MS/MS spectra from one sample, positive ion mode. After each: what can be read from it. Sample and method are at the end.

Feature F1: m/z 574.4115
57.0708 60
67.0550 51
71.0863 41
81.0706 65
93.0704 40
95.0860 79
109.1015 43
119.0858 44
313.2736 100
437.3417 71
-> C34H56NO6+; most likely C34H52O6 as [M+NH4]+. No structure assigned. Class: Prenol lipids. (p = 0.99). CE 27.5.
Peak assignments: 437.3417 C30H45O2+; 313.2736 C19H37O3+; 119.0858 C9H11+; 109.1015 C8H13+; 95.0860 C7H11+; 93.0704 C7H9+; 81.0706 C6H9+; 71.0863 C5H11+; 67.0550 C5H7+; 57.0708 C4H9+

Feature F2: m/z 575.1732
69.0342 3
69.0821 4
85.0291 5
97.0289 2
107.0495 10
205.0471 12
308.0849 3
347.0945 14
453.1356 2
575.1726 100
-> C26H32NaO13+; most likely C26H32O13 as [M+Na]+. No structure assigned. (p = 0.99). CE 27.5.
Peak assignments: 575.1726 C26H32NaO13+ (precursor); 347.0945 C12H20NaO10+; 205.0471 C9H10NaO4+; 107.0495 C7H7O+; 97.0289 C5H5O2+; 85.0291 C4H5O2+; 69.0342 C4H5O+
Possible structures for C26H32O13 [M+Na]+ (probability): O=C(OCc1ccccc1OC1OC(COC2OC(CO)C(O)C(O)C2O)C(O)C(O)C1O)c1ccccc1 (in silico), p=0.19; not listed, p=0.81

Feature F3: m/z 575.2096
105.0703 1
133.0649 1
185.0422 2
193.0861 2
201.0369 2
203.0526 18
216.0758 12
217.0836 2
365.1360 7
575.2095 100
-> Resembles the [M+Na]+ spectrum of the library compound (COc1ccc(C(OC2OC(CO)C(O)C(O)C2O)C(CO)Oc2ccc(C=CCO)cc2OC)cc1O, m/z 561.1942); the precursor differs by +CH2. That gives C27H36O12 ([M+Na]+). The formula is firmer than the structure. CE 27.5.
Peak assignments: 575.2095 C27H36NaO12+ (precursor); 365.1360 C20H22NaO5+; 216.0758 C11H13NaO3+•; 203.0526 C6H12NaO6+; 201.0369 C6H10NaO6+; 193.0861 C11H13O3+; 185.0422 C6H10NaO5+; 133.0649 C9H9O+; 105.0703 C8H9+

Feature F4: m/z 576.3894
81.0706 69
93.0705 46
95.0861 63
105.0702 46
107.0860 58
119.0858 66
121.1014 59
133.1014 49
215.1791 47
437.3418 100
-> Ion formula C33H54NO7+; adduct and structure open. Class: Prenol lipids. (p = 0.94). CE 27.5.
Peak assignments: 437.3418 C30H45O2+; 215.1791 C16H23+; 133.1014 C10H13+; 121.1014 C9H13+; 119.0858 C9H11+; 107.0860 C8H11+; 105.0702 C8H9+; 95.0861 C7H11+; 93.0705 C7H9+; 81.0706 C6H9+

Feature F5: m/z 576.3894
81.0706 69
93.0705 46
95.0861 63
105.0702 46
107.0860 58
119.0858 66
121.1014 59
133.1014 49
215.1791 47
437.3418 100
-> Ion formula C33H54NO7+; adduct and structure open. Class: Prenol lipids. (p = 0.94). CE 27.5.
Peak assignments: 437.3418 C30H45O2+; 215.1791 C16H23+; 133.1014 C10H13+; 121.1014 C9H13+; 119.0858 C9H11+; 107.0860 C8H11+; 105.0702 C8H9+; 95.0861 C7H11+; 93.0705 C7H9+; 81.0706 C6H9+

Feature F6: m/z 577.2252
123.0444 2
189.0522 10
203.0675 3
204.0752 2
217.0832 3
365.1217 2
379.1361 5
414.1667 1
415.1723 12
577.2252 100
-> C27H38NaO12+; most likely C27H38O12 as [M+Na]+. No structure assigned. Class: Lignan glycosides. (p = 0.98). CE 27.5.
Peak assignments: 577.2252 C27H38NaO12+ (precursor); 415.1723 C21H28NaO7+; 379.1361 C17H24NaO8+; 365.1217 C16H22NaO8+; 217.0832 C11H14NaO3+; 204.0752 C10H13NaO3+•; 203.0675 C10H12NaO3+; 189.0522 C9H10NaO3+; 123.0444 C7H7O2+
Possible structures for C27H38O12 [M+Na]+ (probability): COc1cc(CCCO)ccc1OC(CO)Cc1cc(OC)c(OC2OC(CO)C(O)C(O)C2O)c(OC)c1 (in silico), p=0.12; not listed, p=0.88

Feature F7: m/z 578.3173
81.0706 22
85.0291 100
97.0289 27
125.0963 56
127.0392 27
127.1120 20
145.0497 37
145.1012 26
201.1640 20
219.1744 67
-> C27H48NO12+; most likely C27H44O12 as [M+NH4]+. No structure assigned. (p = 0.99). CE 27.5.
Peak assignments: 219.1744 C15H23O+; 201.1640 C15H21+; 145.1012 C11H13+; 145.0497 C6H9O4+; 127.1120 C8H15O+; 127.0392 C6H7O3+; 125.0963 C8H13O+; 97.0289 C5H5O2+; 85.0291 C4H5O2+; 81.0706 C6H9+

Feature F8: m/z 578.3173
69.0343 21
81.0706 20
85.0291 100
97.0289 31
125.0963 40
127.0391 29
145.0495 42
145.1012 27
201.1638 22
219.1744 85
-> C27H48NO12+; most likely C27H44O12 as [M+NH4]+. No structure assigned. (p = 1.00). CE 27.5.
Peak assignments: 219.1744 C15H23O+; 201.1638 C15H21+; 145.1012 C11H13+; 145.0495 C6H9O4+; 127.0391 C6H7O3+; 125.0963 C8H13O+; 97.0289 C5H5O2+; 85.0291 C4H5O2+; 81.0706 C6H9+; 69.0343 C4H5O+

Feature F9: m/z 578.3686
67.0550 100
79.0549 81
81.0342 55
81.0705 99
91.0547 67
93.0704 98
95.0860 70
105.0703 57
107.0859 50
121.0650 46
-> C32H52NO8+; most likely C32H48O8 as [M+NH4]+. No structure assigned. (p = 0.91). CE 27.5.
Peak assignments: 121.0650 C8H9O+; 107.0859 C8H11+; 105.0703 C8H9+; 95.0860 C7H11+; 93.0704 C7H9+; 91.0547 C7H7+; 81.0705 C6H9+; 81.0342 C5H5O+; 79.0549 C6H7+; 67.0550 C5H7+

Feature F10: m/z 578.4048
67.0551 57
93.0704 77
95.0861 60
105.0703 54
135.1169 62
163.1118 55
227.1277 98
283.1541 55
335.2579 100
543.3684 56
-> C33H56NO7+; most likely C33H52O7 as [M+NH4]+. No structure assigned. (p = 0.98). CE 27.5.
Peak assignments: 543.3684 C33H51O6+ loss of H2O + NH3; 335.2579 C21H35O3+; 283.1541 C15H23O5+; 227.1277 C12H19O4+; 163.1118 C11H15O+; 135.1169 C10H15+; 105.0703 C8H9+; 95.0861 C7H11+; 93.0704 C7H9+; 67.0551 C5H7+

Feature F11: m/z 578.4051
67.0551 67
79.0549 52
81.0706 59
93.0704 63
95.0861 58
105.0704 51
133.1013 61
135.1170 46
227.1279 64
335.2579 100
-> C33H56NO7+; most likely C33H52O7 as [M+NH4]+. No structure assigned. (p = 0.98). CE 27.5.
Peak assignments: 335.2579 C21H35O3+; 227.1279 C12H19O4+; 135.1170 C10H15+; 133.1013 C10H13+; 105.0704 C8H9+; 95.0861 C7H11+; 93.0704 C7H9+; 81.0706 C6H9+; 79.0549 C6H7+; 67.0551 C5H7+

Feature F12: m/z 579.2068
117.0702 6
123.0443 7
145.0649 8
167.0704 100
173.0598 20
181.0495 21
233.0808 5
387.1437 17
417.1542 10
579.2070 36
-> Ion formula C28H35O13+; adduct and structure open. Class: Lignan glycosides. (p = 1.00). CE 27.5.
Peak assignments: 579.2070 C28H35O13+ (precursor); 417.1542 C22H25O8+; 387.1437 C21H23O7+; 233.0808 C13H13O4+; 181.0495 C9H9O4+; 173.0598 C11H9O2+; 167.0704 C9H11O3+; 145.0649 C10H9O+; 123.0443 C7H7O2+; 117.0702 C9H9+
Possible structures for C28H36O14 [M+H-H2O]+ (probability): COc1cc(C2OCC3(OC4OC(CO)C(O)C(O)C4O)C(c4cc(OC)c(O)c(OC)c4)OCC23)cc(OC)c1O, p=0.15; not listed, p=0.85

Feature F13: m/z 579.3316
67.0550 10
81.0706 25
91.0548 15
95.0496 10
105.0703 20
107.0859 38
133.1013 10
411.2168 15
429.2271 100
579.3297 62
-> Ion formula probably C35H47O7+. (p = 0.66). CE 27.5.
Peak assignments: 579.3297 C35H47O7+ (precursor); 429.2271 C25H33O6+; 411.2168 C25H31O5+; 133.1013 C10H13+; 107.0859 C8H11+; 105.0703 C8H9+; 95.0496 C6H7O+; 91.0548 C7H7+; 81.0706 C6H9+; 67.0550 C5H7+

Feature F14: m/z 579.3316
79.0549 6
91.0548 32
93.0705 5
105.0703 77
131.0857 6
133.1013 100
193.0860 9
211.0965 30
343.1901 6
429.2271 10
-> Ion formula probably C35H47O7+. (p = 0.77). CE 27.5.
Peak assignments: 429.2271 C25H33O6+; 343.1901 C21H27O4+; 211.0965 C11H15O4+; 193.0860 C11H13O3+; 133.1013 C10H13+; 131.0857 C10H11+; 105.0703 C8H9+; 93.0705 C7H9+; 91.0548 C7H7+; 79.0549 C6H7+

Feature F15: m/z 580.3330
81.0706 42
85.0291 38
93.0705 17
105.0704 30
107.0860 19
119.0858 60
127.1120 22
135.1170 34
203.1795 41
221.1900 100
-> C27H50NO12+; most likely C27H46O12 as [M+NH4]+. No structure assigned. (p = 0.95). CE 27.5.
Peak assignments: 221.1900 C15H25O+; 203.1795 C15H23+; 135.1170 C10H15+; 127.1120 C8H15O+; 119.0858 C9H11+; 107.0860 C8H11+; 105.0704 C8H9+; 93.0705 C7H9+; 85.0291 C4H5O2+; 81.0706 C6H9+

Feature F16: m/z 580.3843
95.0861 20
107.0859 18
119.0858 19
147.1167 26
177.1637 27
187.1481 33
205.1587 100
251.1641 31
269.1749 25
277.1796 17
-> C32H54NO8+; most likely C32H50O8 as [M+NH4]+. No structure assigned. (p = 0.97). CE 27.5.
Peak assignments: 277.1796 C17H25O3+; 269.1749 C15H25O4+; 251.1641 C15H23O3+; 205.1587 C14H21O+; 187.1481 C14H19+; 177.1637 C13H21+; 147.1167 C11H15+; 119.0858 C9H11+; 107.0859 C8H11+; 95.0861 C7H11+

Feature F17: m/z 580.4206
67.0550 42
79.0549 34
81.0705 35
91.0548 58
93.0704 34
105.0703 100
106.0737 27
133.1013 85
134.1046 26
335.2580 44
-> C33H58NO7+; most likely C33H54O7 as [M+NH4]+. No structure assigned. (p = 0.96). CE 27.5.
Peak assignments: 335.2580 C21H35O3+; 133.1013 C10H13+; 105.0703 C8H9+; 93.0704 C7H9+; 91.0548 C7H7+; 81.0705 C6H9+; 79.0549 C6H7+; 67.0550 C5H7+

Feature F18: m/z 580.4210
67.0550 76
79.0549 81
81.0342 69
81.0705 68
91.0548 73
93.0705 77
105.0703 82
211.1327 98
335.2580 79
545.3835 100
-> C33H58NO7+; most likely C33H54O7 as [M+NH4]+. No structure assigned. (p = 0.98). CE 27.5.
Peak assignments: 545.3835 C33H53O6+ loss of H2O + NH3; 335.2580 C21H35O3+; 211.1327 C12H19O3+; 105.0703 C8H9+; 93.0705 C7H9+; 91.0548 C7H7+; 81.0705 C6H9+; 81.0342 C5H5O+; 79.0549 C6H7+; 67.0550 C5H7+

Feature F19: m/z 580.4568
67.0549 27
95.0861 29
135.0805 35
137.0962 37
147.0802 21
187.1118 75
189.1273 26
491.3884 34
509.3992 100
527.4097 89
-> Ion formula probably C34H62NO6+. (p = 0.83). CE 27.5.
Peak assignments: 527.4097 C34H55O4+ loss of 2 H2O + NH3; 509.3992 C34H53O3+ loss of H9NO3; 491.3884 C34H51O2+ loss of H11NO4; 189.1273 C13H17O+; 187.1118 C13H15O+; 147.0802 C10H11O+; 137.0962 C9H13O+; 135.0805 C9H11O+; 95.0861 C7H11+; 67.0549 C5H7+

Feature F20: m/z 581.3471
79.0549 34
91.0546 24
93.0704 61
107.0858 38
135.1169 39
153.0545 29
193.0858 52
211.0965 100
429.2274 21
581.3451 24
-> Ion formula probably C35H49O7+. (p = 0.83). CE 27.5.
Peak assignments: 581.3451 C35H49O7+ (precursor); 429.2274 C25H33O6+; 211.0965 C11H15O4+; 193.0858 C11H13O3+; 153.0545 C8H9O3+; 135.1169 C10H15+; 107.0858 C8H11+; 93.0704 C7H9+; 91.0546 C7H7+; 79.0549 C6H7+

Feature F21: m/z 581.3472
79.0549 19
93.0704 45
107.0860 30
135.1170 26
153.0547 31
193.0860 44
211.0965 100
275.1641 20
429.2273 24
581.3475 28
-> Ion formula probably C35H49O7+. (p = 0.83). CE 27.5.
Peak assignments: 581.3475 C35H49O7+ (precursor); 429.2273 C25H33O6+; 275.1641 C17H23O3+; 211.0965 C11H15O4+; 193.0860 C11H13O3+; 153.0547 C8H9O3+; 135.1170 C10H15+; 107.0860 C8H11+; 93.0704 C7H9+; 79.0549 C6H7+

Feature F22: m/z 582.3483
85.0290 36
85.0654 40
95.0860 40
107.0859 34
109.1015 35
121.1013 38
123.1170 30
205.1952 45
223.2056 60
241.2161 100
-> C27H52NO12+; most likely C27H48O12 as [M+NH4]+. No structure assigned. (p = 0.95). CE 27.5.
Peak assignments: 241.2161 C15H29O2+; 223.2056 C15H27O+; 205.1952 C15H25+; 123.1170 C9H15+; 121.1013 C9H13+; 109.1015 C8H13+; 107.0859 C8H11+; 95.0860 C7H11+; 85.0654 C5H9O+; 85.0290 C4H5O2+

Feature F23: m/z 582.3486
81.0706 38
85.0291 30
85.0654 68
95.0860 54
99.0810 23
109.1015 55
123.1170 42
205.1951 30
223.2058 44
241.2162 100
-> C27H52NO12+; most likely C27H48O12 as [M+NH4]+. No structure assigned. (p = 0.95). CE 27.5.
Peak assignments: 241.2162 C15H29O2+; 223.2058 C15H27O+; 205.1951 C15H25+; 123.1170 C9H15+; 109.1015 C8H13+; 99.0810 C6H11O+; 95.0860 C7H11+; 85.0654 C5H9O+; 85.0291 C4H5O2+; 81.0706 C6H9+

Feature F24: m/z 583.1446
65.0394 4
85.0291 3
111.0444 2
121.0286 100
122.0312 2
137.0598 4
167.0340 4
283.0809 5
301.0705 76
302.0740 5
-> Ion formula C29H27O13+; adduct and structure open. Class: Flavonoids. (p = 0.97). CE 27.5.
Peak assignments: 301.0705 C16H13O6+; 283.0809 C13H15O7+; 121.0286 C7H5O2+

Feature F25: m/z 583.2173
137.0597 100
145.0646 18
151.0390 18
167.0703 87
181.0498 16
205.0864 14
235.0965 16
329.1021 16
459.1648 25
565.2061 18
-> C31H35O11+; most likely C31H34O11 as [M+H]+. No structure assigned. (p = 0.87). CE 27.5.
Peak assignments: 565.2061 C31H33O10+ loss of H2O; 459.1648 C24H27O9+; 329.1021 C18H17O6+; 235.0965 C13H15O4+; 205.0864 C12H13O3+; 181.0498 C9H9O4+; 167.0703 C9H11O3+; 151.0390 C8H7O3+; 145.0646 C10H9O+; 137.0597 C8H9O2+

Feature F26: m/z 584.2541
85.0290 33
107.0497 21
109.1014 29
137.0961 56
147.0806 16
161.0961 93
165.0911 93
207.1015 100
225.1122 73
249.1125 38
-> C24H42NO15+; most likely C24H38O15 as [M+NH4]+. No structure assigned. (p = 0.98). CE 27.5.
Peak assignments: 249.1125 C14H17O4+; 225.1122 C12H17O4+; 207.1015 C12H15O3+; 165.0911 C10H13O2+; 161.0961 C11H13O+; 147.0806 C10H11O+; 137.0961 C9H13O+; 109.1014 C8H13+; 107.0497 C7H7O+; 85.0290 C4H5O2+

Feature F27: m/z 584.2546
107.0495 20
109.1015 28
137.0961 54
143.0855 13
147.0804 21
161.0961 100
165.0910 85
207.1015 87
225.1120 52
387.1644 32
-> C24H42NO15+; most likely C24H38O15 as [M+NH4]+. No structure assigned. (p = 0.99). CE 27.5.
Peak assignments: 387.1644 C18H27O9+; 225.1120 C12H17O4+; 207.1015 C12H15O3+; 165.0910 C10H13O2+; 161.0961 C11H13O+; 147.0804 C10H11O+; 143.0855 C11H11+; 137.0961 C9H13O+; 109.1015 C8H13+; 107.0495 C7H7O+

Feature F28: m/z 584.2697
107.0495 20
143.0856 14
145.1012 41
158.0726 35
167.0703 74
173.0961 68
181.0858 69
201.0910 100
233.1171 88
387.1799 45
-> C28H42NO12+; most likely C28H38O12 as [M+NH4]+. No structure assigned. Class: Lignan glycosides. (p = 0.98). CE 27.5.
Peak assignments: 387.1799 C22H27O6+; 233.1171 C14H17O3+; 201.0910 C13H13O2+; 181.0858 C10H13O3+; 173.0961 C12H13O+; 167.0703 C9H11O3+; 158.0726 C11H10O+•; 145.1012 C11H13+; 143.0856 C11H11+; 107.0495 C7H7O+
Possible structures for C28H38O12 [M+NH4]+ (probability): COc1cc(C2OC(c3cc(OC)c(OC4OC(CO)C(O)C(O)C4O)c(OC)c3)C(C)C2C)cc(OC)c1O (in silico), p=0.18; not listed, p=0.82

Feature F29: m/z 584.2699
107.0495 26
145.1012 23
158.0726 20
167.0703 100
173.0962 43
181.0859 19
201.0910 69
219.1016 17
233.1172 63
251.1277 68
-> C28H42NO12+; most likely C28H38O12 as [M+NH4]+. No structure assigned. Class: Lignan glycosides. (p = 1.00). CE 27.5.
Peak assignments: 251.1277 C14H19O4+; 233.1172 C14H17O3+; 219.1016 C13H15O3+; 201.0910 C13H13O2+; 181.0859 C10H13O3+; 173.0962 C12H13O+; 167.0703 C9H11O3+; 158.0726 C11H10O+•; 145.1012 C11H13+; 107.0495 C7H7O+
Possible structures for C28H38O12 [M+NH4]+ (probability): COc1cc(C2OC(c3cc(OC)c(OC4OC(CO)C(O)C(O)C4O)c(OC)c3)C(C)C2C)cc(OC)c1O (in silico), p=0.18; not listed, p=0.82

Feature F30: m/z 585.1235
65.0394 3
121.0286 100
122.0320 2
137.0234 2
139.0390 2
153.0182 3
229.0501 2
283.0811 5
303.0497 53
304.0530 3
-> Ion formula C28H25O14+; adduct and structure open. Class: Flavonoids. (p = 1.00). CE 27.5.
Peak assignments: 303.0497 C15H11O7+; 283.0811 C13H15O7+; 121.0286 C7H5O2+

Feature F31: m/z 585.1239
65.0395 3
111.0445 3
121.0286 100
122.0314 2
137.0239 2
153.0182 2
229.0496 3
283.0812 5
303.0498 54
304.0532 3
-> Ion formula C28H25O14+; adduct and structure open. Class: Flavonoids. (p = 1.00). CE 27.5.
Peak assignments: 303.0498 C15H11O7+; 283.0812 C13H15O7+; 121.0286 C7H5O2+

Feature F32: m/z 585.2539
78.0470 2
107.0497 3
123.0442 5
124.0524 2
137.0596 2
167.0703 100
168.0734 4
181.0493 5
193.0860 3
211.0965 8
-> Ion formula C28H41O13+; adduct and structure open. (p = 1.00). CE 27.5.
Peak assignments: 211.0965 C11H15O4+; 181.0493 C9H9O4+; 167.0703 C9H11O3+; 123.0442 C7H7O2+

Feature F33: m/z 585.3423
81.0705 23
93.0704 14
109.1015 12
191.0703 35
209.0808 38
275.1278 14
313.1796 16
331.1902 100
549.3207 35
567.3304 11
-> Ion formula C34H49O8+; adduct and structure open. (p = 0.91). CE 27.5.
Peak assignments: 567.3304 C34H47O7+ loss of H2O; 549.3207 C34H45O6+ loss of 2 H2O; 331.1902 C20H27O4+; 313.1796 C20H25O3+; 275.1278 C16H19O4+; 209.0808 C11H13O4+; 191.0703 C11H11O3+; 109.1015 C8H13+; 93.0704 C7H9+; 81.0705 C6H9+

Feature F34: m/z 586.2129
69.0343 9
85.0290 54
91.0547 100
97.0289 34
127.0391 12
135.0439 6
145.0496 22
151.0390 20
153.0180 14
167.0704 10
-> C26H36NO14+; most likely C26H32O14 as [M+NH4]+. No structure assigned. (p = 0.95). CE 27.5.
Peak assignments: 167.0704 C9H11O3+; 153.0180 C7H5O4+; 151.0390 C8H7O3+; 145.0496 C6H9O4+; 135.0439 C8H7O2+; 127.0391 C6H7O3+; 97.0289 C5H5O2+; 91.0547 C7H7+; 85.0290 C4H5O2+; 69.0343 C4H5O+

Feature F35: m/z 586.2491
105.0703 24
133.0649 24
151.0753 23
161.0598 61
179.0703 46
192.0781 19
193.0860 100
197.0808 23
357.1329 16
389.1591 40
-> C27H40NO13+; most likely C27H36O13 as [M+NH4]+. No structure assigned. (p = 0.94). CE 27.5.
Peak assignments: 389.1591 C21H25O7+; 197.0808 C10H13O4+; 193.0860 C11H13O3+; 192.0781 C11H12O3+•; 179.0703 C10H11O3+; 161.0598 C10H9O2+; 151.0753 C9H11O2+; 133.0649 C9H9O+; 105.0703 C8H9+

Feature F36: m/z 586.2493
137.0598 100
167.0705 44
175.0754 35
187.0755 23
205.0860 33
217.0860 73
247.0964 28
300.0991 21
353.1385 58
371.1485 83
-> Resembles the [M+NH4]+ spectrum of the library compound (COc1cc(C(O)C2COC(c3ccc(OC4OC(CO)C(O)C(O)C4O)c(OC)c3)C2CO)ccc1O, m/z 556.2389); the precursor differs by +CH2O. Likely C27H36O13, observed as [M+NH4]+. The scaffold is a hypothesis. CE 27.5.
Peak assignments: 300.0991 C17H16O5+•; 247.0964 C14H15O4+; 217.0860 C13H13O3+; 205.0860 C12H13O3+; 187.0755 C12H11O2+; 175.0754 C11H11O2+; 167.0705 C9H11O3+; 137.0598 C8H9O2+

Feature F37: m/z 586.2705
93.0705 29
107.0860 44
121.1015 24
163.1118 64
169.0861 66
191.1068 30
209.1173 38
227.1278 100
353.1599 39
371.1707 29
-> C24H44NO15+; most likely C24H40O15 as [M+NH4]+. No structure assigned. (p = 0.98). CE 27.5.
Peak assignments: 227.1278 C12H19O4+; 209.1173 C12H17O3+; 191.1068 C12H15O2+; 169.0861 C9H13O3+; 163.1118 C11H15O+; 121.1015 C9H13+; 107.0860 C8H11+; 93.0705 C7H9+

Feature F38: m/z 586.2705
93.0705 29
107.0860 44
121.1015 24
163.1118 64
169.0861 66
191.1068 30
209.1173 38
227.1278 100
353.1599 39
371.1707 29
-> C24H44NO15+; most likely C24H40O15 as [M+NH4]+. No structure assigned. (p = 0.98). CE 27.5.
Peak assignments: 227.1278 C12H19O4+; 209.1173 C12H17O3+; 191.1068 C12H15O2+; 169.0861 C9H13O3+; 163.1118 C11H15O+; 121.1015 C9H13+; 107.0860 C8H11+; 93.0705 C7H9+

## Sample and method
Source given for the study: Callistemon rigidus
MS platform: Q Exactive
Title: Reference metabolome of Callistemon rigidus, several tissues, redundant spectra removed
